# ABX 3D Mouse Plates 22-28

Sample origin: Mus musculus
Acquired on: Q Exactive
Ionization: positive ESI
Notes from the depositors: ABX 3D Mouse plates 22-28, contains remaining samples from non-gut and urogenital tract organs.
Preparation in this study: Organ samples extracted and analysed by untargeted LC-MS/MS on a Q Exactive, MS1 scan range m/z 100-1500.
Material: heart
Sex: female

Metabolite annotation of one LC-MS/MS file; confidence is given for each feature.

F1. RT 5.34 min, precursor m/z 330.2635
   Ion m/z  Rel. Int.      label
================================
    55.055       0.13    C4H7+
    67.055       0.14    C5H7+
    81.070       0.10    C6H9+
    83.086       0.13   C6H11+
    97.101       0.51   C7H13+
   107.086       0.16   C8H11+
   125.096       0.82  C8H13O+
   171.102       0.18 C9H15O3+
   189.112       1.00 C9H17O4+
   277.216       0.41 C18H29O2+ (2 H2O + NH3 lost)
Assignment: Ion formula C18H36NO4+; adduct and structure open. Class: Fatty Acyls. (p = 1.00)

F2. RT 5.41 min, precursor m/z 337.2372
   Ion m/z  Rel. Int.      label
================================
    91.054       0.31    C7H7+
   119.086       0.50   C9H11+
   133.101       0.40  C10H13+
   147.117       0.39  C11H15+
   161.133       0.67  C12H17+
   171.117       0.39  C13H15+
   203.180       0.68  C15H23+
   217.195       0.42  C16H25+
   227.180       0.66  C17H23+
   245.190       1.00 C17H25O+ (C3H8O3 lost)
Assignment: Ion formula C20H33O4+; adduct and structure open. (p = 1.00)

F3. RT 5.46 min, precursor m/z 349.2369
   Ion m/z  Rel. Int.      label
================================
    93.070       0.22    C7H9+
   101.060       0.85  C5H9O2+
   105.070       0.20    C8H9+
   117.070       0.23    C9H9+
   129.055       0.83  C6H9O3+
   187.148       0.24  C14H19+
   245.190       0.55 C17H25O+
   273.185       0.48 C18H25O2+ (C3H8O2 lost)
   299.200       0.23 C20H27O2+ (CH6O2 lost)
   349.237       1.00 precursor
Assignment: Ion formula C21H33O4+; adduct and structure open. (p = 1.00).
Possible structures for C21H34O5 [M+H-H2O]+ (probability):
CCCCCC(=O)C=CC1C(O)CC2OC(CCCCC(=O)OC)CC21 (0.19)
CCCCCC(O)C=CC1C(O)CC(O)C1CC#CCCCC(=O)OC (0.04)
CCCCCC=CCC1C(O)CC(O)C1C=CC(=O)CCCC(=O)OC (in silico) (0.03)
other (0.74)

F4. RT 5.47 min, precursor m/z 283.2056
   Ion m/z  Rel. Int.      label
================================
   143.086       0.07  C11H11+
   155.086       0.20  C12H11+
   167.086       0.08  C13H11+
   169.102       0.12  C13H13+
   181.101       0.12  C14H13+
   195.117       0.11 C15H15+ (C5H12O lost)
   199.149       0.10 C15H19+ (C5H8O lost)
   231.899       0.08
   265.196       0.20 C20H25+ (H2O lost)
   283.205       1.00 precursor
Assignment: Ion formula C20H27O+; adduct and structure open. (p = 0.99)

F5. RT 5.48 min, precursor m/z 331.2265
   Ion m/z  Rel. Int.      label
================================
    71.049       0.46   C4H7O+
    71.086       0.52   C5H11+
   101.060       1.00  C5H9O2+
   113.060       0.49  C6H9O2+
   125.096       0.35  C8H13O+
   129.055       0.82  C6H9O3+
   187.148       0.41  C14H19+
   201.127       0.44 C14H17O+
   299.200       0.62 C20H27O2+ (CH4O lost)
   331.227       0.91 precursor
Assignment: Ion formula C21H31O3+; adduct and structure open. (p = 1.00)

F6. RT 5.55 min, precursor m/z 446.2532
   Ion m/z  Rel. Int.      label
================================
    69.034       0.05   C4H5O+
   107.086       0.06   C8H11+
   119.086       1.00   C9H11+
   120.089       0.05
   135.081       0.33  C9H11O+
Assignment: C25H36NO6+; most likely C25H32O6 as [M+NH4]+. No structure assigned. (p = 0.90).
Possible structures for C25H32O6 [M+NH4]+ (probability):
Cc1ccc(C2OC(C(O)CO)C3OC(c4ccc(C)c(C)c4)OC(C)C3O2)cc1C (0.13)
Cc1ccc(C2OC3COC(c4ccc(C(C)C)cc4)OC3C(C(O)CO)O2)cc1C (0.09)
Cc1ccc(C2OCC3OC(c4ccc(C(C)C)cc4)OC(C(O)CO)C3O2)cc1C (0.05)
other (0.73)

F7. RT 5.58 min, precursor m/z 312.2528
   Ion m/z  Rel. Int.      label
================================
    67.055       0.28    C5H7+
    81.070       0.28    C6H9+
    97.101       0.49   C7H13+
   107.086       0.24   C8H11+
   125.096       0.63  C8H13O+
   140.144       0.23  C9H18N+
   189.112       0.51
   277.217       0.48 C18H29O2+ (H2O + NH3 lost)
   294.243       1.00 C18H32NO2+ (H2O lost)
   312.253       0.49 precursor
Assignment: Ion formula C18H34NO3+; adduct and structure open. (p = 0.97)

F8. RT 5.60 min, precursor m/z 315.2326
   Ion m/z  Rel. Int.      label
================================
   117.070       0.53    C9H9+
   129.070       0.32   C10H9+
   131.085       0.53  C10H11+
   143.086       0.35  C11H11+
   157.101       0.30  C12H13+
   171.117       0.37  C13H15+
   185.133       0.36  C14H17+
   241.195       0.39 C18H25+ (C3H6O2 lost)
   283.206       0.44 C20H27O+ (CH4O lost)
   315.232       1.00 precursor
Assignment: Ion formula C21H31O2+; adduct and structure open. (p = 1.00)

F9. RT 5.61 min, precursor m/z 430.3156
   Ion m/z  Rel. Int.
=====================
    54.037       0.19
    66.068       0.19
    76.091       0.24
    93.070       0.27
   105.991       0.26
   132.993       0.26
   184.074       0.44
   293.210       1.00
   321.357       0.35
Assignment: Unassigned.

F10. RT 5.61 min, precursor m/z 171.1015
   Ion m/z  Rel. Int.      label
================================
    55.055       1.00    C4H7+
    72.045       0.20
    79.054       0.19 C6H7+ (C3H8O3 lost)
    83.086       0.65 C6H11+ (C3H4O3 lost)
    89.071       0.32
    97.101       0.93 C7H13+ (C2H2O3 lost)
   107.086       0.20 C8H11+ (CH2O2 + H2O lost)
   125.096       0.26 C8H13O+ (CH2O2 lost)
   129.070       0.19
   148.977       0.37
Assignment: Ion formula C9H15O3+; adduct and structure open. Class: Lactones. (p = 1.00)

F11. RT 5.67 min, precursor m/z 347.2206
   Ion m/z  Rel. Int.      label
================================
    71.086       0.10   C5H11+
    99.081       0.06  C6H11O+
   101.060       0.10  C5H9O2+
   129.055       0.06  C6H9O3+
   131.086       0.05  C10H11+
   273.185       0.03 C18H25O2+ (C3H6O2 lost)
   297.183       0.05
   315.197       0.05
   329.211       0.03 C21H29O3+ (H2O lost)
   347.220       1.00 precursor
Assignment: Ion formula C21H31O4+; adduct and structure open. (p = 0.99)

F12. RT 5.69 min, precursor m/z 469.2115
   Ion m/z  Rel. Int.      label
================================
    86.096       0.16  C5H12N+
   104.107       0.13 C5H14NO+
   184.074       0.45 C9H12O4+•
   267.091       0.21 C19H11N2+
   331.157       0.25 C22H21NO2+•
   349.169       1.00 C25H21N2+
   350.174       0.06
   367.179       0.68 C25H23N2O+
   368.181       0.05
   423.205       0.05 C28H27N2O2+ (CH2O2 lost)
Assignment: Level 4: C29H28N2O4 | [M+H]+.

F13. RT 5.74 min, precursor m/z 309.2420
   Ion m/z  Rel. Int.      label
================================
    67.055       0.45    C5H7+
    71.086       0.46   C5H11+
    81.070       0.47    C6H9+
    93.070       0.65    C7H9+
    95.086       1.00   C7H11+
    99.081       0.44  C6H11O+
   109.101       0.51   C8H13+
   137.096       0.40  C9H13O+
   155.107       0.93
   277.216       0.58
Assignment: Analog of FA 18:2;O; mass difference +12.0000, +C. That gives C19H32O3 ([M+H]+). The link is tentative.

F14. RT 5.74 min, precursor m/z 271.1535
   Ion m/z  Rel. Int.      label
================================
    67.055       0.24    C5H7+
    81.070       0.24    C6H9+
    91.054       0.23    C7H7+
   105.070       0.21    C8H9+
   107.085       0.36   C8H11+
   109.101       0.55   C8H13+
   133.101       1.00  C10H13+
   151.112       0.63 C10H15O+
   159.081       0.22 C11H11O+
   271.155       0.24 precursor
Assignment: Ion formula C14H23O5+; adduct and structure open. (p = 0.98)

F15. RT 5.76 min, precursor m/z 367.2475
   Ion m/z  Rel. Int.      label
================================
    55.018       0.53
    55.055       0.40    C4H7+
    67.055       0.33    C5H7+
    81.070       0.36    C6H9+
    93.070       0.27    C7H9+
    95.086       0.34   C7H11+
   125.096       0.98  C8H13O+
   275.201       0.44 C18H27O2+ (C3H8O3 lost)
   293.211       0.34 C18H29O3+ (C3H6O2 lost)
   367.247       1.00 precursor
Assignment: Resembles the [M+H-H2O]+ spectrum of FA 18:2;O3 (m/z 311.2217); the precursor differs by +C3H4O. That gives C21H35O5+. Treat the relationship as a lead only.

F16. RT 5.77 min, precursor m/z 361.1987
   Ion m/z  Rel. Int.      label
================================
    67.055       0.01    C5H7+
    81.070       0.01    C6H9+
    91.054       0.01    C7H7+
   105.070       0.01    C8H9+
   109.065       0.01   C7H9O+
   124.911       0.01
   237.110       0.20 C11H18NaO4+
   275.162       0.16 C15H24NaO3+ (C4H6O2 lost)
   361.199       1.00 precursor
Assignment: C19H30NaO5+; most likely C19H30O5 as [M+Na]+. No structure assigned. (p = 0.94)

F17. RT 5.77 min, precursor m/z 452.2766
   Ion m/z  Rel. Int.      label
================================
    62.061       0.29  C2H8NO+
    81.070       0.08    C6H9+
    86.097       0.11  C5H12N+
   104.107       0.05 C5H14NO+
   155.010       0.10 C3H8O5P+
   183.006       0.08 C4H8O6P+
   184.074       0.20 C5H15NO4P+
   280.263       0.10 C18H34NO+
   311.258       1.00 C19H35O3+
   312.261       0.10
Assignment: Ion formula C21H43NO7P+; adduct and structure open. Class: Glycerophospholipids. (p = 1.00)

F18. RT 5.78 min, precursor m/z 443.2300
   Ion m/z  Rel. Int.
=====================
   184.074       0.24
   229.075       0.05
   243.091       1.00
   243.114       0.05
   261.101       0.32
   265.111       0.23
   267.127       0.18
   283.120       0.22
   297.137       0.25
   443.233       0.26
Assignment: No annotation.

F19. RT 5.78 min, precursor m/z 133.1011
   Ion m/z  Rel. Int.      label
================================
    55.055       0.07 C4H7+ (C6H6 lost)
    74.938       0.15
    79.055       0.10 C6H7+ (C4H6 lost)
    89.002       0.43
    91.054       0.72 C7H7+ (C3H6 lost)
    98.007       0.15
   105.070       1.00 C8H9+ (C2H4 lost)
   115.964       0.12
   117.960       0.08
   133.101       0.76 precursor
Assignment: Ion formula C10H13+; adduct and structure open. (p = 1.00)

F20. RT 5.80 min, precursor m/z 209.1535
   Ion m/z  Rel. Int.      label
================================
    67.055       0.52    C5H7+
    81.070       1.00    C6H9+
    93.070       0.90    C7H9+
    95.086       0.72   C7H11+
   117.960       0.51
   135.117       0.57 C10H15+ (C3H6O2 lost)
   149.133       0.50 C11H17+ (C2H4O2 lost)
   159.117       0.45 C12H15+ (CH6O2 lost)
   177.128       0.46 C12H17O+ (CH4O lost)
   209.152       0.47 precursor
Assignment: Ion formula C13H21O2+; adduct and structure open. (p = 1.00)

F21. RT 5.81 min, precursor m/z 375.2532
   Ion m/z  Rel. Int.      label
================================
    55.018       0.22   C3H3O+
    57.034       0.29   C3H5O+
    79.054       0.23    C6H7+
    93.070       0.24    C7H9+
   129.055       1.00  C6H9O3+
   131.086       0.25  C10H11+
   143.086       0.24  C11H11+
   171.117       0.23  C13H15+
   283.205       0.35 C20H27O+ (C3H8O3 lost)
   375.254       0.77 precursor
Assignment: Ion formula C23H35O4+; adduct and structure open. (p = 0.99)

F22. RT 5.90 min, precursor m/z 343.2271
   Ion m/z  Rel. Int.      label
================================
    67.054       0.31    C5H7+
    81.070       0.37    C6H9+
   105.070       0.31    C8H9+
   119.085       0.28   C9H11+
   131.086       0.37  C10H11+
   145.101       0.27  C11H13+
   159.117       0.28  C12H15+
   169.101       0.32  C13H13+
   325.215       0.46 C22H29O2+ (H2O lost)
   343.227       1.00 precursor
Assignment: Ion formula C22H31O3+; adduct and structure open. (p = 1.00)

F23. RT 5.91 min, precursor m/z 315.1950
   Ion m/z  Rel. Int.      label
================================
    79.055       0.13    C6H7+
    91.054       0.12    C7H7+
    97.065       0.25   C6H9O+
   129.070       0.14   C10H9+
   131.086       0.42  C10H11+
   171.117       0.36  C13H15+
   185.133       0.25  C14H17+
   199.111       0.25 C14H15O+
   297.185       0.38 C20H25O2+ (H2O lost)
   315.195       1.00 precursor
Assignment: Level 3: related to the [M+H-H2O]+ ion of PGB1, CCCCCC(O)C=CC1=C(CCCCCCC(=O)O)C(=O)CC1, with -H4 (-4.0313 Da). Ion formula C20H27O3+. The link is tentative.

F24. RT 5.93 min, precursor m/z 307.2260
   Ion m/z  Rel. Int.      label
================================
    81.070       0.43    C6H9+
    93.070       0.26    C7H9+
    95.086       0.25   C7H11+
   105.070       0.27    C8H9+
   107.086       0.41   C8H11+
   109.065       0.23   C7H9O+
   147.117       0.25  C11H15+
   149.096       0.24 C10H13O+
   275.200       1.00 C18H27O2+ (CH4O lost)
   307.227       0.25 precursor
Assignment: Ion formula C19H31O3+; adduct and structure open. (p = 1.00).
Possible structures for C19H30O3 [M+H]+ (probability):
CCC=CCC1C(=O)C=CC1CCCCCCCC(=O)OC (0.10)
other (0.90)

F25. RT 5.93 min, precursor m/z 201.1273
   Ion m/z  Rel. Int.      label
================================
   117.070       0.23 C9H9+ (C5H8O lost)
   131.086       0.43 C10H11+ (C4H6O lost)
   141.070       0.06 C11H9+ (C3H8O lost)
   145.101       0.31 C11H13+ (C3H4O lost)
   155.974       0.06
   157.101       0.36 C12H13+ (C2H4O lost)
   159.117       0.18 C12H15+ (C2H2O lost)
   177.956       0.07
   183.117       0.14 C14H15+ (H2O lost)
   201.128       1.00 precursor
Assignment: Ion formula C14H17O+; adduct and structure open. (p = 1.00).
Possible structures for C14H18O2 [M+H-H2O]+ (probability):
5-(2,3-dihydro-1H-inden-5-yl)pentanoic acid, O=C(O)CCCCc1ccc2c(c1)CCC2 (0.23)
4-(5,6,7,8-tetrahydronaphthalen-2-yl)butanoic acid, O=C(O)CCCc1ccc2c(c1)CCCC2 (0.07)
4-(1,2,3,4-tetrahydronaphthalen-1-yl)butanoic acid, O=C(O)CCCC1CCCc2ccccc21 (0.03)
other (0.67)

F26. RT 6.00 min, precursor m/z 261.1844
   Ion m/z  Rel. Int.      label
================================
    93.070       0.31    C7H9+
   107.086       0.23   C8H11+
   131.085       0.28  C10H11+
   135.117       0.20  C10H15+
   145.101       0.24  C11H13+
   147.081       0.31 C10H11O+
   217.159       0.32 C15H21O+ (C2H4O lost)
   243.174       0.26 C17H23O+ (H2O lost)
   243.211       0.19
   261.185       1.00 precursor
Assignment: Ion formula C17H25O2+; adduct and structure open. (p = 0.99)

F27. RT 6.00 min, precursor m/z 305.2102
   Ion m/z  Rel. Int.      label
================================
    81.070       0.54    C6H9+
    93.070       0.68    C7H9+
    95.086       0.39   C7H11+
    99.080       0.40  C6H11O+
   107.049       0.95   C7H7O+
   135.080       0.59  C9H11O+
   149.096       0.55 C10H13O+
   177.127       0.75 C12H17O+
   273.185       0.49 C18H25O2+ (CH4O lost)
   305.210       1.00 precursor
Assignment: Ion formula C19H29O3+; adduct and structure open. (p = 0.99)

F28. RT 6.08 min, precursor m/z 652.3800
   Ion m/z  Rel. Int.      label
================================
    86.097       0.18  C5H12N+
   104.107       0.14 C5H14NO+
   125.000       0.06 C2H6O4P+
   184.073       1.00 C5H15NO4P+
Assignment: Tentative composition C31H59NO11P+.

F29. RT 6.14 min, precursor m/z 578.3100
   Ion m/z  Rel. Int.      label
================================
    67.055       0.13    C5H7+
    86.097       0.23  C5H12N+
    95.086       0.15   C7H11+
   101.023       0.15  C4H5O3+
   104.107       0.13 C5H14NO+
   142.027       0.23 C2H9NO4P+
   155.011       0.14 C3H8O5P+
   184.073       1.00 C5H15NO4P+
   337.274       0.16 C21H37O3+
   437.290       0.30 C25H41O6+
Assignment: Ion formula C27H49NO10P+; adduct and structure open. Class: Glycerophospholipids. (p = 0.99)

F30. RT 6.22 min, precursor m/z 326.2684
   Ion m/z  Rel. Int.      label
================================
    71.086       0.98   C5H11+
    97.101       0.42   C7H13+
    99.080       1.00  C6H11O+
   107.086       0.28   C8H11+
   125.096       0.68  C8H13O+
   126.128       0.32
   151.112       0.20 C10H15O+
   203.128       0.60
   212.164       0.30 C12H22NO2+
   277.216       0.41 C18H29O2+ (CH7NO lost)
Assignment: Ion formula C19H36NO3+; adduct and structure open. Class: Fatty Acyls. (p = 0.99)

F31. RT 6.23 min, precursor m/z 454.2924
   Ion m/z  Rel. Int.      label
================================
    57.070       0.11    C4H9+
    62.060       0.32  C2H8NO+
    71.086       0.09   C5H11+
    85.101       0.05   C6H13+
    95.086       0.06   C7H11+
   155.010       0.05 C3H8O5P+
   184.073       0.08 C5H15NO4P+
   282.278       0.11 C18H36NO+
   313.273       1.00 C19H37O3+
   314.276       0.11
Assignment: Ion formula C21H45NO7P+; adduct and structure open. Class: Glycerophospholipids. (p = 1.00)

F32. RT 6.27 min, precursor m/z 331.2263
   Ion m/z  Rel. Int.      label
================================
    71.086       0.58   C5H11+
    81.070       0.34    C6H9+
    91.054       0.14    C7H7+
    99.080       0.34  C6H11O+
   119.085       0.14   C9H11+
   129.070       0.14   C10H9+
   143.086       0.27  C11H11+
   169.101       0.14  C13H13+
   299.201       0.33 C20H27O2+ (CH4O lost)
   331.226       1.00 precursor
Assignment: Ion formula C21H31O3+; adduct and structure open. (p = 1.00)

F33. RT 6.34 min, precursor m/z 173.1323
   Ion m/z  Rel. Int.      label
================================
    81.070       0.06 C6H9+ (C7H8 lost)
    91.054       0.08 C7H7+ (C6H10 lost)
    93.070       0.05 C7H9+ (C6H8 lost)
    95.086       0.14 C7H11+ (C6H6 lost)
   105.070       0.06 C8H9+ (C5H8 lost)
   117.070       0.22 C9H9+ (C4H8 lost)
   131.086       0.67 C10H11+ (C3H6 lost)
   145.101       0.15 C11H13+ (C2H4 lost)
   150.014       0.07
   173.132       1.00 precursor
Assignment: Ion formula C13H17+; adduct and structure open. (p = 0.98)

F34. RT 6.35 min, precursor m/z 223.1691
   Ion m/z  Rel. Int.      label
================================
    67.055       0.31    C5H7+
    81.070       0.98    C6H9+
    93.070       0.12    C7H9+
    95.085       1.00   C7H11+
   107.086       0.18   C8H11+
   109.101       0.30   C8H13+
   121.101       0.15   C9H13+
   155.975       0.13
   187.148       0.16 C14H19+ (2 H2O lost)
   223.169       0.22 precursor
Assignment: Ion formula C14H23O2+; adduct and structure open. (p = 1.00)

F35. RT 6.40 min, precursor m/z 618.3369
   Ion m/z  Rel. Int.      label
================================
    86.097       0.29  C5H12N+
   104.107       0.05 C5H14NO+
   125.000       0.06
   146.982       0.18 C2H5NaO4P+
   184.073       1.00
   435.271       0.14 C23H40NaO6+
   559.264       0.08 C25H45NaO10P+ (C3H9N lost)
Assignment: Ion formula C28H54NNaO10P+; adduct and structure open. Class: Glycerophospholipids. (p = 0.95)

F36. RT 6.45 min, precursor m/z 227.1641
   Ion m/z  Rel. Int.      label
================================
    67.055       0.74    C5H7+
    71.049       0.91   C4H7O+
    79.054       0.29    C6H7+
    81.070       1.00    C6H9+
    93.070       0.86    C7H9+
    95.086       0.39   C7H11+
   107.085       0.39   C8H11+
   135.117       0.35 C10H15+ (C3H8O3 lost)
   149.132       0.82 C11H17+ (C2H6O3 lost)
   159.117       0.40 C12H15+ (CH8O3 lost)
Assignment: Level 3: related to the [M+H-H2O]+ ion of Dodecanedioic acid, O=C(O)CCCCCCCCCCC(=O)O, with +CH2 (+14.0157 Da). Ion formula C13H23O3+. The formula is firmer than the structure.

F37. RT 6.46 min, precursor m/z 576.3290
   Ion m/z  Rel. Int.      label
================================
    57.070       0.22    C4H9+
    71.086       0.16   C5H11+
    81.034       1.00   C5H5O+
    81.070       0.05    C6H9+
    83.086       0.05   C6H11+
    85.101       0.14   C6H13+
    95.086       0.15   C7H11+
   109.101       0.06   C8H13+
   435.311       0.95 C26H43O5+
   436.313       0.13
Assignment: Ion formula C28H51NO9P+; adduct and structure open. Class: Glycerophospholipids. (p = 0.90)

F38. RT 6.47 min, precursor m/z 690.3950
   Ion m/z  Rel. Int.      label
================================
    86.097       0.81  C5H12N+
   104.107       0.07 C5H14NO+
   146.982       0.12 C2H5NaO4P+
   184.073       1.00
   195.063       0.08 C8H12NaO4+
   313.273       0.25 C19H37O3+
   507.328       0.64 C27H48NaO7+
   508.332       0.07
   631.321       0.26 C29H53NaO11P+ (C3H9N lost)
   690.398       0.07 precursor
Assignment: Ion formula C32H62NNaO11P+; adduct and structure open. (p = 0.97)
